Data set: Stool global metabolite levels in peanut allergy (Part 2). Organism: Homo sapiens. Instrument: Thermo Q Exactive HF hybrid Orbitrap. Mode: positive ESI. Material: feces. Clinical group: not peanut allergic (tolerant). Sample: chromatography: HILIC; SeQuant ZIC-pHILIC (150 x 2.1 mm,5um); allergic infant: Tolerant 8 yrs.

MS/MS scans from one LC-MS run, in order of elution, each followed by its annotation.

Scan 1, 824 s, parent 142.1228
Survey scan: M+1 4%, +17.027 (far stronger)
142.123 = 100 = C8H16NO+ (precursor); 110.146 = 3; 86.097 = 68 = C5H12N+ (C3H4O lost); 86.061 = 29 = C4H8NO+ (C4H8 lost); 75.885 = 4; 74.061 = 18 = C3H8NO+ (C5H8 lost); 69.071 = 30 = C5H9+ (C3H7NO lost); 67.064 = 3; 57.034 = 7 = C3H5O+ (C5H11N lost); 54.989 = 3
The ion is C8H16NO+.

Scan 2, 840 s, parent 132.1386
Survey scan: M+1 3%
132.138 = 100 = C7H18NO+ (precursor); 123.845 = 1; 94.974 = 2; 86.097 = 9 = C5H12N+ (C2H6O lost); 77.942 = 1; 73.066 = 16 = C4H9O+ (C3H9N lost); 60.082 = 41 = C3H10N+ (C4H8O lost); 55.055 = 18 = C4H7+ (C3H11NO lost); 53.953 = 1
The ion is C7H18NO+. Class: Organonitrogen compounds.
Structure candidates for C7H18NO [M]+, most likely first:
  3-hydroxybutan-2-yl(trimethyl)azanium, CC(O)C(C)[N+](C)(C)C: 0.08
  4-hydroxybutyl(trimethyl)azanium, C[N+](C)(C)CCCCO: 0.08
  2-hydroxybutyl(trimethyl)azanium, CCC(O)C[N+](C)(C)C: 0.07
  something else: 0.77

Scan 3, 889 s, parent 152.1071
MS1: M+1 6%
152.107 = 13 = C9H14NO+ (precursor); 135.102 = 2; 134.060 = 6; 121.065 = 100 = C8H9O+ (CH5N lost); 105.045 = 2; 103.055 = 11 = C8H7+ (CH7NO lost); 95.050 = 5 = C6H7O+ (C3H7N lost); 93.071 = 8 = C7H9+ (C2H5NO lost); 91.055 = 7 = C7H7+ benzyl/tropylium; 89.061 = 2; 79.105 = 1; 79.066 = 1; 77.039 = 1 = C6H5+ phenyl; 75.904 = 1; 73.066 = 5; 59.050 = 4; 53.039 = 1
Neutral formula C9H13NO ([M+H]+); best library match N-Methyltyramine, SMILES CNCCc1ccc(O)cc1. Class: Benzenoids / Benzene and substituted derivatives.

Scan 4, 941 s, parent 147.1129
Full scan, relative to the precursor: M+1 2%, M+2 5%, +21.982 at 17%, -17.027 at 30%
132.146 = 3; 130.087 = 100 = C6H12NO2+ (NH3 lost); 122.060 = 3; 112.076 = 5 = C6H10NO+ (H2O + NH3 lost); 107.872 = 3; 86.097 = 7 = C5H12N+ (CH3NO2 lost); 86.061 = 3; 79.086 = 5; 79.022 = 4; 79.010 = 5; 79.002 = 5; 77.938 = 7; 70.030 = 8 = C3H4NO+ (C3H11NO lost); 58.933 = 3
The ion is C6H15N2O2+.

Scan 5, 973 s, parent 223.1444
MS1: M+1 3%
223.144 = 89 = C12H19N2O2+ (precursor); 178.122 = 5 = C11H16NO+ (CH3NO lost); 140.181 = 2; 130.087 = 56 = C6H12NO2+ (C6H7N lost); 107.870 = 3; 94.121 = 2; 94.066 = 69 = C6H8N+ (C6H11NO2 lost); 93.971 = 2; 93.938 = 2; 93.858 = 2; 84.081 = 100 = C5H10N+ (C7H9NO2 lost); 81.942 = 2; 77.938 = 2; 75.034 = 2; 75.002 = 3; 74.903 = 3; 69.005 = 2; 68.971 = 2; 67.055 = 4; 58.930 = 3; 56.050 = 4 = C3H6N+ (C9H13NO2 lost); 52.009 = 2
The ion is C12H19N2O2+. Class: Carboxylic acids and derivatives.

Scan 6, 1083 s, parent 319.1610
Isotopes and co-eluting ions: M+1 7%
319.161 = 100 = C12H23N4O6+ (precursor); 301.151 = 12 = C12H21N4O5+ (H2O lost); 229.131 = 3; 211.118 = 1; 204.098 = 4 = C7H14N3O4+ (C5H9NO2 lost); 175.119 = 5 = C6H15N4O2+ (C6H8O4 lost); 158.093 = 2 = C6H12N3O2+ (C6H11NO4 lost); 135.936 = 1; 116.071 = 4 = C5H10NO2+; 114.066 = 1; 111.034 = 1; 86.014 = 1; 85.906 = 1; 77.936 = 1; 71.050 = 1; 70.066 = 31 = C4H8N+; 60.057 = 3
Likely formula C12H22N4O6 ([M+H]+, ion C12H23N4O6+). Class: Carboxylic acids and derivatives.
Structure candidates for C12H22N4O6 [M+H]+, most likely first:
  Imidazolone A, NC(CCCN=C1NC(=O)C(CC(O)C(O)CO)N1)C(=O)O: 0.12
  NC1=NC(CC(O)C(O)CO)C(=O)N1CCCC(N)C(=O)O: 0.10
  NC(CCCN=C1NC(C(=O)O)CC(C(O)CO)N1)C(=O)O (in silico): 0.03
  NC(CCCN=C1NCC(C(=O)C(O)C(O)CO)N1)C(=O)O (in silico): 0.03
  something else: 0.72
